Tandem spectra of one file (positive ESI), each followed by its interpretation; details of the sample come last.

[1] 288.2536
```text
> 70.0653 20 <C4H8N+>
> 76.0515 13
> 81.0941 14
> 88.0758 438 <C4H10NO+>
> 106.0864 999 <C4H12NO2+>
> 200.9118 15
> 227.2011 191 <C14H27O2+ (C2H7NO lost)>
> 270.2409 24
> 288.2537 234 <C16H34NO3+ precursor>
```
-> Putatively Lauryl diethanolamide (C16H33NO3, [M+H]+): CCCCCCCCCCCC(=O)N(CCO)CCO Branching and double-bond position are not determined by this spectrum. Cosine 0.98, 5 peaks.

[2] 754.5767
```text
> 88.1121 84 <C5H14N+>
> 93.0699 73 <C7H9+>
> 95.0856 86 <C7H11+>
> 109.1015 87 <C8H13+>
> 121.8406 67
> 271.2417 110 <C20H31+>
> 363.2890 999 <C23H39O3+>
> 364.2638 132 <C25H34NO+>
> 391.3223 523 <C25H43O3+>
> 392.2923 422 <C20H43NO4P+>
> 595.7954 71
```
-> Composition C43H81NO7P+; not identified further. Likely class: Glycerophospholipids. (p = 1.00).

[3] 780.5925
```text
> 57.0338 24
> 57.0701 22
> 57.0785 21
> 67.0545 40 <C5H7+>
> 81.0701 52 <C6H9+>
> 83.0855 30
> 93.0698 28
> 95.0854 89 <C7H11+>
> 107.0854 26
> 118.1231 29
> 119.0858 27
> 233.9840 23
> 255.3229 27
> 294.3163 27
> 307.2993 44 <C21H39O+>
> 357.0746 23
> 389.3053 999 <C25H41O3+>
> 390.2740 34
> 391.3195 256 <C25H43O3+>
> 392.2924 237 <C20H43NO4P+>
> 540.9670 24
> 708.8676 25
```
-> Composition C45H83NO7P+; not identified further. Likely class: Glycerophospholipids. (p = 1.00).

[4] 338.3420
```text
> 57.0702 115 <C4H9+>
> 67.0546 29 <C5H7+>
> 69.0700 150 <C5H9+>
> 71.0858 140 <C5H11+>
> 81.0699 103 <C6H9+>
> 83.0856 283 <C6H11+>
> 85.1013 96 <C6H13+>
> 95.0857 192 <C7H11+>
> 97.0649 38 <C6H9O+>
> 97.1013 343 <C7H13+>
> 100.0757 44 <C5H10NO+>
> 107.0858 30 <C8H11+>
> 109.1015 140 <C8H13+>
> 111.1170 182 <C8H15+>
> 114.0914 108 <C6H12NO+>
> 121.1010 107 <C9H13+>
> 123.1169 93 <C9H15+>
> 125.0961 45 <C8H13O+>
> 125.1323 45 <C9H17+>
> 128.1069 84 <C7H14NO+>
> 135.1166 160 <C10H15+>
> 137.1327 46 <C10H17+>
> 139.1115 33 <C9H15O+>
> 139.1486 31
> 142.1232 37 <C8H16NO+>
> 149.1327 119 <C11H17+>
> 153.1273 32 <C10H17O+>
> 163.1483 88 <C12H19+>
> 170.1542 32 <C10H20NO+>
> 177.1635 43 <C13H21+>
> 212.2005 38 <C13H26NO+>
> 226.2159 33 <C14H28NO+>
> 268.2624 35
> 303.3043 272 <C22H39+ (H2O + NH3 lost)>
> 321.3148 387 <C22H41O+ (NH3 lost)>
> 338.3418 999 <C22H44NO+ precursor>
```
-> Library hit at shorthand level: FA 22:1 amide | C22H43NO | [M+H]+.

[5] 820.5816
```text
> 86.0660 97
> 86.0965 198
> 87.8623 96
> 120.9661 216
> 164.0085 709
> 169.8895 111
> 226.9763 104
> 250.8735 102
> 264.9893 119 <C11H6O6P+>
> 273.2370 100
> 360.7474 139
> 637.5514 135
> 657.5754 174
> 679.5670 999 <C45H75O4+>
> 761.5505 748 <C45H78O7P+ (C2H5NO lost)>
> 777.5372 150
```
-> Level 3: PE 42:6 | C47H82NO8P | [M+H]+.

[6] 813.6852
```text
> 86.0967 16
> 184.0735 999 <C5H15NO4P+>
> 185.0767 54
> 212.2034 10
> 503.9147 13
> 606.0385 10
```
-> sphingomyelin; SM 42:2;O2; C47H93N2O6P; [M+H]+.

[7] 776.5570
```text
> 71.0858 12
> 81.0697 19
> 83.0856 14
> 86.0965 15
> 120.9663 102
> 145.9976 26
> 164.0083 252 <C2H8NNaO4P+>
> 184.0734 999
> 185.0770 191
> 186.0783 106
> 227.9431 12
> 307.2985 26
> 319.0236 13
> 465.2350 73
> 593.3654 15
> 635.5363 168 <C41H72NaO3+>
> 653.5433 21
> 733.5153 352 <C41H75NaO7P+ (C2H5N lost)>
> 776.5514 217 <C43H80NNaO7P+ precursor>
```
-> Composition C43H80NNaO7P+; not identified further. Likely class: Glycerophospholipids. This ion alone may not settle the call. (p = 0.98).

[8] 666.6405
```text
> 101.0605 49 <C5H9O2+>
> 102.1276 328 <C6H16N+>
> 293.8495 62
> 311.2955 999 <C20H39O2+>
> 666.6416 609 <C42H84NO4+ precursor>
```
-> Composition C42H84NO4+; not identified further. Likely class: Fatty Acyls. (p = 0.95).
Candidates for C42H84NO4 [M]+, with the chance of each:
  dimethylbis[2-(octadecanoyloxy)ethyl]azanium, CCCCCCCCCCCCCCCCCC(=O)OCC[N+](C)(C)CCOC(=O)CCCCCCCCCCCCCCCCC 0.30
  none of these 0.70

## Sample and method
Source: Homo sapiens
Acquired on: Thermo Q Exactive Orbitrap
Study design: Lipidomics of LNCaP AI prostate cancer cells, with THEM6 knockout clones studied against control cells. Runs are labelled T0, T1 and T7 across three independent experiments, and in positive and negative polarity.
This injection: method: positive polarity, reversed-phase C18; extract: butanol-methanol (1:1); material: LNCaP AI cells; strain: LNCaP AI; chromatography: Reversed phase; Acquity CSH C18 (100 x 2.1mm, 1.7um)
Study: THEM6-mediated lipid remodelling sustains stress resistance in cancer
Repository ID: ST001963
